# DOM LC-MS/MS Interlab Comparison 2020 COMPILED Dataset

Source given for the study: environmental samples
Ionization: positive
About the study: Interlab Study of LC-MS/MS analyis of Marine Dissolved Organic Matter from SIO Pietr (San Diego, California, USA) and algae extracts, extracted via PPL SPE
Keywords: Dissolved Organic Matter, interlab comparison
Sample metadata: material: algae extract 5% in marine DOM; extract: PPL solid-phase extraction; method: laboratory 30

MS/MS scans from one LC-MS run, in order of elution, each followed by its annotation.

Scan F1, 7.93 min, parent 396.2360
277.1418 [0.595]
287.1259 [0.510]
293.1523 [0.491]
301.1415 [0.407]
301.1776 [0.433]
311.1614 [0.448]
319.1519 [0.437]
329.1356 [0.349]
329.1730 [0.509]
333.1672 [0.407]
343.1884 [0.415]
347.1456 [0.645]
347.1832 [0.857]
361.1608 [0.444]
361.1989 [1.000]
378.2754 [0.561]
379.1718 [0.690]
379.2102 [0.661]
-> Ion C21H34NO6+, likely [M+NH4]+ of C21H30O6; structure open.
Peak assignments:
277.1418 = C16H21O4+
293.1523 = C20H21O2+
301.1415 = C18H21O4+ (loss of C3H13NO2)
301.1776 = C19H25O3+ (loss of C2H9NO3)
319.1519 = C18H23O5+ (loss of C3H11NO)
329.1730 = C20H25O4+ (loss of CH9NO2)
333.1672 = C19H25O5+ (loss of C2H9NO)
343.1884 = C21H27O4+ (loss of 2 H2O + NH3)
347.1832 = C20H27O5+ (loss of CH7NO)
361.1989 = C21H29O5+ (loss of H2O + NH3)
379.2102 = C21H31O6+ (loss of NH3)

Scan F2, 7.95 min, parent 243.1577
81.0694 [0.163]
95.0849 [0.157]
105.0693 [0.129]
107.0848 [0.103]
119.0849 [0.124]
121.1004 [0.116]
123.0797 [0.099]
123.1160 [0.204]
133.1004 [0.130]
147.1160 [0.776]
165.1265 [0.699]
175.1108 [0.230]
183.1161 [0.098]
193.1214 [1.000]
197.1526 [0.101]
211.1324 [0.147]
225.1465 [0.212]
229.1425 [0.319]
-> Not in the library, but it fragments like Methyl jasmonate (CCC=CCC1C(=O)CCC1CC(=O)OC) offset by +18.0106 = +H2O. Ion formula C13H23O4+. Treat the relationship as a lead only.
Peak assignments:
81.0694 = C6H9+
95.0849 = C7H11+
105.0693 = C8H9+
107.0848 = C8H11+
119.0849 = C9H11+
121.1004 = C9H13+
123.0797 = C8H11O+
123.1160 = C9H15+
133.1004 = C10H13+
147.1160 = C11H15+ (loss of C2H8O4)
165.1265 = C11H17O+ (loss of C2H6O3)
175.1108 = C12H15O+ (loss of CH8O3)
193.1214 = C12H17O2+ (loss of CH6O2)
211.1324 = C12H19O3+ (loss of CH4O)
225.1465 = C13H21O3+ (loss of H2O)

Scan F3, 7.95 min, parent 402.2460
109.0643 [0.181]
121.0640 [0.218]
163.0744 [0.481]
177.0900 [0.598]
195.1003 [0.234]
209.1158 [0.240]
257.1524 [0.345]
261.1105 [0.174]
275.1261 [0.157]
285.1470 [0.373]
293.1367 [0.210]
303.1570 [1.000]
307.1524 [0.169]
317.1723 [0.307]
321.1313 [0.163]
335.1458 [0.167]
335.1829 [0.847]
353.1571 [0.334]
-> Ion C20H36NO7+, likely [M+NH4]+ of C20H32O7; structure open.
Peak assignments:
109.0643 = C7H9O+
121.0640 = C8H9O+
163.0744 = C10H11O2+
177.0900 = C11H13O2+
195.1003 = C11H15O3+
209.1158 = C12H17O3+
257.1524 = C17H21O2+
285.1470 = C18H21O3+
303.1570 = C18H23O4+ (loss of C2H13NO3)
307.1524 = C17H23O5+ (loss of C3H13NO2)
317.1723 = C19H25O4+ (loss of CH11NO3)
335.1829 = C19H27O5+ (loss of CH9NO2)

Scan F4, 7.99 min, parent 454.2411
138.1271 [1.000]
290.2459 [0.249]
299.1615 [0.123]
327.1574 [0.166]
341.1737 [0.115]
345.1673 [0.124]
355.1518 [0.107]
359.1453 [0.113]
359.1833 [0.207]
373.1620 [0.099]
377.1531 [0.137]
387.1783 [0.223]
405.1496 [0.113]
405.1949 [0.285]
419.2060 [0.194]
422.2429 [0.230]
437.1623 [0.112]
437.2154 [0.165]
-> Ion formula C23H36NO8+; adduct and structure open.
Peak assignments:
290.2459 = C19H32NO+
327.1574 = C20H23O4+
341.1737 = C21H25O4+
345.1673 = C20H25O5+
355.1518 = C21H23O5+ (loss of C2H13NO3)
359.1833 = C21H27O5+ (loss of C2H9NO3)
373.1620 = C21H25O6+ (loss of C2H11NO2)
387.1783 = C22H27O6+ (loss of CH9NO2)
437.2154 = C23H33O8+ (loss of NH3)

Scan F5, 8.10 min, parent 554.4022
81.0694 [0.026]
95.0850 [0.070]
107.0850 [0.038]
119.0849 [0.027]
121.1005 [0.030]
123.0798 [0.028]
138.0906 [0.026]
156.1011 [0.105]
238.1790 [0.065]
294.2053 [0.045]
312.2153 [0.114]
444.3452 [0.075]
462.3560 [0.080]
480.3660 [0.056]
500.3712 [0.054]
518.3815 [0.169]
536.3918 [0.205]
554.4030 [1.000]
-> Ion C31H56NO7+, likely [M+H]+ of C31H55NO7; structure open.
Peak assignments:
81.0694 = C6H9+
95.0850 = C7H11+
107.0850 = C8H11+
119.0849 = C9H11+
121.1005 = C9H13+
123.0798 = C8H11O+
138.0906 = C8H12NO+
156.1011 = C8H14NO2+
238.1790 = C14H24NO2+
294.2053 = C17H28NO3+
312.2153 = C17H30NO4+
444.3452 = C28H46NO3+
462.3560 = C28H48NO4+ (loss of C3H8O3)
480.3660 = C28H50NO5+ (loss of C3H6O2)
500.3712 = C31H50NO4+ (loss of 3 H2O)
518.3815 = C31H52NO5+ (loss of 2 H2O)
536.3918 = C31H54NO6+ (loss of H2O)
554.4030 = precursor

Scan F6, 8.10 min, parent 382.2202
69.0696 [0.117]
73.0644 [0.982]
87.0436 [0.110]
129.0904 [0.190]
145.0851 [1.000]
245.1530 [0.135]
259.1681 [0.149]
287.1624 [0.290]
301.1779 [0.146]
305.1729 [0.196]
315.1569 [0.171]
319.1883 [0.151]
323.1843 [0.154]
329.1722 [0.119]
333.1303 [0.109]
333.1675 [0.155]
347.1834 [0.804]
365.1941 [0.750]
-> Ion C20H32NO6+, likely [M+NH4]+ of C20H28O6; structure open.
Peak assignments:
69.0696 = C5H9+
73.0644 = C4H9O+
87.0436 = C4H7O2+
129.0904 = C7H13O2+
145.0851 = C7H13O3+
245.1530 = C16H21O2+
259.1681 = C17H23O2+
287.1624 = C18H23O3+ (loss of C2H9NO3)
301.1779 = C19H25O3+ (loss of CH7NO3)
305.1729 = C18H25O4+ (loss of C2H7NO2)
315.1569 = C19H23O4+ (loss of CH9NO2)
319.1883 = C19H27O4+ (loss of CH5NO2)
323.1843 = C18H27O5+ (loss of C2H5NO)
329.1722 = C20H25O4+ (loss of 2 H2O + NH3)
333.1675 = C19H25O5+ (loss of CH7NO)
347.1834 = C20H27O5+ (loss of H2O + NH3)
365.1941 = C20H29O6+ (loss of NH3)

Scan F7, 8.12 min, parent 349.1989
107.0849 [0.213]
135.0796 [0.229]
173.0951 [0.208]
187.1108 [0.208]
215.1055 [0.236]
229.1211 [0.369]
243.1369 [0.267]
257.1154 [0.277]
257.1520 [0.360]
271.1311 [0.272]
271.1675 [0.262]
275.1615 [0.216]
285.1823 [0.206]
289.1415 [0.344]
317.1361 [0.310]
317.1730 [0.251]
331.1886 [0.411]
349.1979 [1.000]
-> Ion formula C20H29O5+; adduct and structure open.
Peak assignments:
107.0849 = C8H11+
135.0796 = C9H11O+
173.0951 = C12H13O+
187.1108 = C13H15O+
215.1055 = C14H15O2+
229.1211 = C15H17O2+
243.1369 = C16H19O2+
257.1520 = C17H21O2+ (loss of C3H8O3)
271.1311 = C17H19O3+ (loss of C3H10O2)
271.1675 = C18H23O2+ (loss of C2H6O3)
289.1415 = C17H21O4+ (loss of C3H8O)
317.1730 = C19H25O4+ (loss of CH4O)
331.1886 = C20H27O4+ (loss of H2O)
349.1979 = precursor

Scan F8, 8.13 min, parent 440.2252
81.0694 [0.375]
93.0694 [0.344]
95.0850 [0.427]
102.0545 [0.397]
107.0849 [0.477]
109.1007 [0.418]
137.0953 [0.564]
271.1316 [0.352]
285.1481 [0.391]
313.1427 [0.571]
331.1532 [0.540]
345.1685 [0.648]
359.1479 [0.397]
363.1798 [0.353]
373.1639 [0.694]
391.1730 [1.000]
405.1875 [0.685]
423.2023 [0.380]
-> Ion formula C22H34NO8+; adduct and structure open.
Peak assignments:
81.0694 = C6H9+
93.0694 = C7H9+
95.0850 = C7H11+
107.0849 = C8H11+
109.1007 = C8H13+
137.0953 = C9H13O+
345.1685 = C20H25O5+ (loss of C2H9NO3)
359.1479 = C20H23O6+ (loss of C2H11NO2)
391.1730 = C21H27O7+ (loss of CH7NO)
405.1875 = C22H29O7+ (loss of H2O + NH3)

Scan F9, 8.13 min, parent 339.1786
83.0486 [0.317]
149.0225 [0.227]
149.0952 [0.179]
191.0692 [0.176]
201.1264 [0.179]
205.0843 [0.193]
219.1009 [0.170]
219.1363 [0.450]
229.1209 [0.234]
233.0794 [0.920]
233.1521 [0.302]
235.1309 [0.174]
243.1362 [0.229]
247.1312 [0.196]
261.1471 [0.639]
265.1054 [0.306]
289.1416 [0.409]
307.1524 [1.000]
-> Ion C18H27O6+, likely [M+H]+ of C18H26O6; structure open.
Peak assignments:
83.0486 = C5H7O+
149.0225 = C8H5O3+
149.0952 = C10H13O+
191.0692 = C11H11O3+
201.1264 = C14H17O+
205.0843 = C12H13O3+
219.1009 = C13H15O3+
219.1363 = C14H19O2+
229.1209 = C15H17O2+
233.1521 = C15H21O2+
235.1309 = C14H19O3+
243.1362 = C16H19O2+ (loss of C2H8O4)
247.1312 = C15H19O3+ (loss of C3H8O3)
261.1471 = C16H21O3+ (loss of C2H6O3)
265.1054 = C14H17O5+ (loss of C4H10O)
289.1416 = C17H21O4+ (loss of CH6O2)
307.1524 = C17H23O5+ (loss of CH4O)

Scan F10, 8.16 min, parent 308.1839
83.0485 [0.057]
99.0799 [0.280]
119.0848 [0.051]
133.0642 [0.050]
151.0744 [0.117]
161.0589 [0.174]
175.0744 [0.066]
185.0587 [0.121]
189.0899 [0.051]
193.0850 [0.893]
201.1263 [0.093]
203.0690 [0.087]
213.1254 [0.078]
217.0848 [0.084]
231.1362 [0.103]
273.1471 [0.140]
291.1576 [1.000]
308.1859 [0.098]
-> Ion C17H26NO4+, likely [M+NH4]+ of C17H22O4; structure open.
Peak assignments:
83.0485 = C5H7O+
99.0799 = C6H11O+
119.0848 = C9H11+
133.0642 = C9H9O+
151.0744 = C9H11O2+
161.0589 = C10H9O2+
175.0744 = C11H11O2+
189.0899 = C12H13O2+
193.0850 = C11H13O3+
201.1263 = C14H17O+
213.1254 = C15H17O+ (loss of C2H9NO3)
231.1362 = C15H19O2+ (loss of C2H7NO2)
273.1471 = C17H21O3+ (loss of H2O + NH3)
291.1576 = C17H23O4+ (loss of NH3)
308.1859 = precursor

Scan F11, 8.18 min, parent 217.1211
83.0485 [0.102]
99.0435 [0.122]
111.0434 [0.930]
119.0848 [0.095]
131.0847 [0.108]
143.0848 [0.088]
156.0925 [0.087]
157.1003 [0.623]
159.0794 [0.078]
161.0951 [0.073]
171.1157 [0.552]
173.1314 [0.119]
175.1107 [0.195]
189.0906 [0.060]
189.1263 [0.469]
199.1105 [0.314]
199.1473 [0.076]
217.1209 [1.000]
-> Ion formula C14H17O2+; adduct and structure open.
Peak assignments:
83.0485 = C5H7O+
99.0435 = C5H7O2+
111.0434 = C6H7O2+
119.0848 = C9H11+ (loss of C5H6O2)
131.0847 = C10H11+ (loss of C4H6O2)
143.0848 = C11H11+ (loss of C3H6O2)
157.1003 = C12H13+ (loss of C2H4O2)
159.0794 = C11H11O+ (loss of C3H6O)
161.0951 = C11H13O+ (loss of C3H4O)
171.1157 = C13H15+ (loss of CH2O2)
173.1314 = C13H17+ (loss of CO2)
175.1107 = C12H15O+ (loss of C2H2O)
189.0906 = C12H13O2+ (loss of C2H4)
189.1263 = C13H17O+ (loss of CO)
199.1105 = C14H15O+ (loss of H2O)
217.1209 = precursor

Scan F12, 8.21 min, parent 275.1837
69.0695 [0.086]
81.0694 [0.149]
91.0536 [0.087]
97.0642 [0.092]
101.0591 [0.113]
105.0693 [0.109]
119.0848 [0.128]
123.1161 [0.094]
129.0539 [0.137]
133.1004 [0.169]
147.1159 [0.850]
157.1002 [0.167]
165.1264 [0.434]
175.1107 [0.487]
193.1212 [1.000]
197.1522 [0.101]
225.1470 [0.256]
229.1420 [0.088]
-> Ion C14H27O5+, likely [M+H]+ of C14H26O5; structure open. Class: Fatty Acyls.
Ranked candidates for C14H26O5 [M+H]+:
dimethyl 3-hydroxydodecanedioate, COC(=O)CCCCCCCCC(O)CC(=O)OC: 10%
other: 90%
Peak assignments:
69.0695 = C5H9+
81.0694 = C6H9+
91.0536 = C7H7+
97.0642 = C6H9O+
101.0591 = C5H9O2+
105.0693 = C8H9+
119.0848 = C9H11+
123.1161 = C9H15+
129.0539 = C6H9O3+
133.1004 = C10H13+
147.1159 = C11H15+
157.1002 = C12H13+
165.1264 = C11H17O+
175.1107 = C12H15O+
193.1212 = C12H17O2+ (loss of C2H10O3)
197.1522 = C12H21O2+ (loss of C2H6O3)
225.1470 = C13H21O3+ (loss of CH6O2)
229.1420 = C12H21O4+ (loss of C2H6O)
